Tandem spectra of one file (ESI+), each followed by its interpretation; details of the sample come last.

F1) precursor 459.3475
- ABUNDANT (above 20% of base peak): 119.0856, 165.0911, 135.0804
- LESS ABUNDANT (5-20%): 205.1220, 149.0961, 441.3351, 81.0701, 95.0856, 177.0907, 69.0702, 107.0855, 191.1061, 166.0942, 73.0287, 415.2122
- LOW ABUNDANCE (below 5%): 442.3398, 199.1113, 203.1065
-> Ion formula C29H47O4+; adduct and structure open. (p = 1.00). It comes off at 370 s.
Annotated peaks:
- 69.0702 C5H9+
- 73.0287 C3H5O2+
- 81.0701 C6H9+
- 95.0856 C7H11+
- 107.0855 C8H11+
- 119.0856 C9H11+
- 135.0804 C9H11O+
- 149.0961 C10H13O+
- 165.0911 C10H13O2+
- 177.0907 C11H13O2+
- 191.1061 C12H15O2+
- 199.1113 C14H15O+
- 203.1065 C13H15O2+
- 205.1220 C13H17O2+
- 441.3351 C29H45O3+

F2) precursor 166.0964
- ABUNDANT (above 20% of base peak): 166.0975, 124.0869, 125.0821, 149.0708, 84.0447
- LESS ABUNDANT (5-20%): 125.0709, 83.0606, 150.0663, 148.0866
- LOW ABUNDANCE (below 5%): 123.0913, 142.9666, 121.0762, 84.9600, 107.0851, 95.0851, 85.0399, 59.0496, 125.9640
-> Ion formula C8H12N3O+; adduct and structure open. (p = 1.00). It comes off at 362 s.
Annotated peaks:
- 83.0606 C4H7N2+
- 84.0447 C4H6NO+
- 121.0762 C7H9N2+
- 123.0913 C7H11N2+
- 124.0869 C6H10N3+
- 125.0709 C6H9N2O+
- 148.0866 C8H10N3+
- 149.0708 C8H9N2O+
- 150.0663 C7H8N3O+
- 166.0975 C8H12N3O+ precursor

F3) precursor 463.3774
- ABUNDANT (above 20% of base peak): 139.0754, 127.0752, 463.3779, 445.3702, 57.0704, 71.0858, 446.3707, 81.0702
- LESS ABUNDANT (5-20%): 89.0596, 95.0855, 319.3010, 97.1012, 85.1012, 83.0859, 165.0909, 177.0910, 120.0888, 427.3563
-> Ion formula C29H51O4+; adduct and structure open. (p = 0.98). It comes off at 361 s.
Annotated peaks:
- 57.0704 C4H9+
- 71.0858 C5H11+
- 81.0702 C6H9+
- 83.0859 C6H11+
- 85.1012 C6H13+
- 95.0855 C7H11+
- 97.1012 C7H13+
- 127.0752 C7H11O2+
- 139.0754 C8H11O2+
- 165.0909 C10H13O2+
- 177.0910 C11H13O2+
- 319.3010 C22H39O+
- 427.3563 C29H47O2+
- 445.3702 C29H49O3+
- 463.3779 C29H51O4+ precursor

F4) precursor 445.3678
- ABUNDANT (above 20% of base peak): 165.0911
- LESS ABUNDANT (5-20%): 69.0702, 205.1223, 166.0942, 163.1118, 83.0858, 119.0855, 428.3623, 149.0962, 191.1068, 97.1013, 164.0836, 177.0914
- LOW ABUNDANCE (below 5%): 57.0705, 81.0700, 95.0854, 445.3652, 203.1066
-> Ion formula C29H49O3+; adduct and structure open. (p = 1.00). It comes off at 379 s.
Annotated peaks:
- 57.0705 C4H9+
- 69.0702 C5H9+
- 81.0700 C6H9+
- 83.0858 C6H11+
- 95.0854 C7H11+
- 97.1013 C7H13+
- 119.0855 C9H11+
- 149.0962 C10H13O+
- 163.1118 C11H15O+
- 165.0911 C10H13O2+
- 177.0914 C11H13O2+
- 191.1068 C12H15O2+
- 203.1066 C13H15O2+
- 205.1223 C13H17O2+
- 445.3652 C29H49O3+ precursor

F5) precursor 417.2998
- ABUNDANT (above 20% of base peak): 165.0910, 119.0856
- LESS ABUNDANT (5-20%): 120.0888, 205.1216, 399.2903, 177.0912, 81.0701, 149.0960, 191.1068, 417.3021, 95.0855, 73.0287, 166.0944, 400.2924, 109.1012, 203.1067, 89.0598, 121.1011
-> Ion formula C26H41O4+; adduct and structure open. (p = 0.99). It comes off at 365 s.
Annotated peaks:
- 73.0287 C3H5O2+
- 81.0701 C6H9+
- 95.0855 C7H11+
- 109.1012 C8H13+
- 119.0856 C9H11+
- 149.0960 C10H13O+
- 165.0910 C10H13O2+
- 177.0912 C11H13O2+
- 191.1068 C12H15O2+
- 203.1067 C13H15O2+
- 205.1216 C13H17O2+
- 399.2903 C26H39O3+
- 417.3021 C26H41O4+ precursor

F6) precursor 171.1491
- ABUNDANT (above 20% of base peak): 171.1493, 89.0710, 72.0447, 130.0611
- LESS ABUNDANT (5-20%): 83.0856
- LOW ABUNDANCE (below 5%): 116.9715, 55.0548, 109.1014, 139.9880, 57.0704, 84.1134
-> Ion C9H19N2O+, likely [M+H]+ of C9H18N2O; structure open. (p = 0.91). It comes off at 386 s.
Possible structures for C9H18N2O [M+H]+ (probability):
- 3-Cyclohexyl-1,1-dimethylurea, CN(C)C(=O)NC1CCCCC1: 0.10
- not listed: 0.90
Annotated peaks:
- 72.0447 C3H6NO+
- 83.0856 C6H11+
- 89.0710 C3H9N2O+
- 171.1493 C9H19N2O+ precursor

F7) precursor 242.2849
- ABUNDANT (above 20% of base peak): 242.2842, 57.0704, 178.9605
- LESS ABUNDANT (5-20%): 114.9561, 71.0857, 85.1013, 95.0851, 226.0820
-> Ion formula C16H36N+; adduct and structure open. (p = 1.00). It comes off at 364 s.
Annotated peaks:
- 57.0704 C4H9+
- 71.0857 C5H11+
- 85.1013 C6H13+
- 242.2842 C16H36N+ precursor

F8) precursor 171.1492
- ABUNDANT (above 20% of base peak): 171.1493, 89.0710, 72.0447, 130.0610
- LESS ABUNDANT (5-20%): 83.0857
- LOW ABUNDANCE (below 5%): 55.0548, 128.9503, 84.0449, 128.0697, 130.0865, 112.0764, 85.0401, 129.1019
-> Ion C9H19N2O+, likely [M+H]+ of C9H18N2O; structure open. (p = 0.91). It comes off at 365 s.
Possible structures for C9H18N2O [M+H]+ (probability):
- 3-Cyclohexyl-1,1-dimethylurea, CN(C)C(=O)NC1CCCCC1: 0.10
- not listed: 0.90
Annotated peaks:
- 72.0447 C3H6NO+
- 83.0857 C6H11+
- 89.0710 C3H9N2O+
- 171.1493 C9H19N2O+ precursor

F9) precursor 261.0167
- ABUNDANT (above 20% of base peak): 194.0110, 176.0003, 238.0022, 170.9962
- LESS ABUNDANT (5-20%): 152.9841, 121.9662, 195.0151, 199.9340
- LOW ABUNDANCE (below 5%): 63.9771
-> No annotation. It comes off at 385 s.

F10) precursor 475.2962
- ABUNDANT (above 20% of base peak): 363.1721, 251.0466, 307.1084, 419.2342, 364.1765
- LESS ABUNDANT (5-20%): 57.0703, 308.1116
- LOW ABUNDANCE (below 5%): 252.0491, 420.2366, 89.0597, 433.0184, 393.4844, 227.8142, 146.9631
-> Ion C28H44O4P+, likely [M+H]+ of C28H43O4P; structure open. (p = 0.90). It comes off at 391 s.
Possible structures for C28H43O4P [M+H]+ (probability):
- bis(2,4-ditert-butylphenyl) hydrogen phosphate, CC(C)(C)c1ccc(OP(=O)(O)Oc2ccc(C(C)(C)C)cc2C(C)(C)C)c(C(C)(C)C)c1: 0.30
- bis(2,6-ditert-butylphenyl) hydrogen phosphate, CC(C)(C)c1cccc(C(C)(C)C)c1OP(=O)(O)Oc1c(C(C)(C)C)cccc1C(C)(C)C: 0.07
- CC(C)(C)CC(C)(C)c1ccc(OP(=O)(O)Oc2ccc(C(C)(C)CC(C)(C)C)cc2)cc1: 0.04
- bis(3,5-ditert-butylphenyl) hydrogen phosphate, CC(C)(C)c1cc(OP(=O)(O)Oc2cc(C(C)(C)C)cc(C(C)(C)C)c2)cc(C(C)(C)C)c1: 0.03
- not listed: 0.56
Annotated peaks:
- 57.0703 C4H9+
- 251.0466 C12H12O4P+
- 307.1084 C16H20O4P+
- 363.1721 C20H28O4P+
- 419.2342 C24H36O4P+

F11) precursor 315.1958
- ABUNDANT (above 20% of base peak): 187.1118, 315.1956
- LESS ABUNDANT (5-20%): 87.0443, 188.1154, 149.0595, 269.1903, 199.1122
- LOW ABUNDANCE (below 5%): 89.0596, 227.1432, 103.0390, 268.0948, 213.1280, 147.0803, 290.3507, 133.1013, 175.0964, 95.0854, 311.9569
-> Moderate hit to 1,4a-dimethyl-9-oxo-7-propan-2-yl-3,4,10,10a-tetrahydro-2H-phenanthrene-1-carboxylic acid, CC(C)c1ccc2c(c1)C(=O)CC1C(C)(C(=O)O)CCCC21C; C20H26O3 as [M+H]+. The formula is firmer than the structure. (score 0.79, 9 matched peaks). It comes off at 351 s.
Annotated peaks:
- 147.0803 C10H11O+
- 187.1118 C13H15O+
- 199.1122 C14H15O+
- 213.1280 C15H17O+
- 227.1432 C16H19O+
- 269.1903 C19H25O+
- 315.1956 C20H27O3+ precursor

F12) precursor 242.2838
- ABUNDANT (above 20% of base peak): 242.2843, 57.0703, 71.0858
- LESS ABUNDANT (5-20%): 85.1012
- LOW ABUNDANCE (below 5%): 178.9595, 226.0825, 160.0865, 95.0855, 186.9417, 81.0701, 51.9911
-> Ion formula C16H36N+; adduct and structure open. Likely class: Organonitrogen compounds. (p = 1.00). It comes off at 352 s.
Annotated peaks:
- 57.0703 C4H9+
- 71.0858 C5H11+
- 85.1012 C6H13+
- 242.2843 C16H36N+ precursor

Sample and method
Source: Rattus norvegicus
MS platform: Q Exactive
This injection: material: feces
Dataset: ONR RatStudy
MassIVE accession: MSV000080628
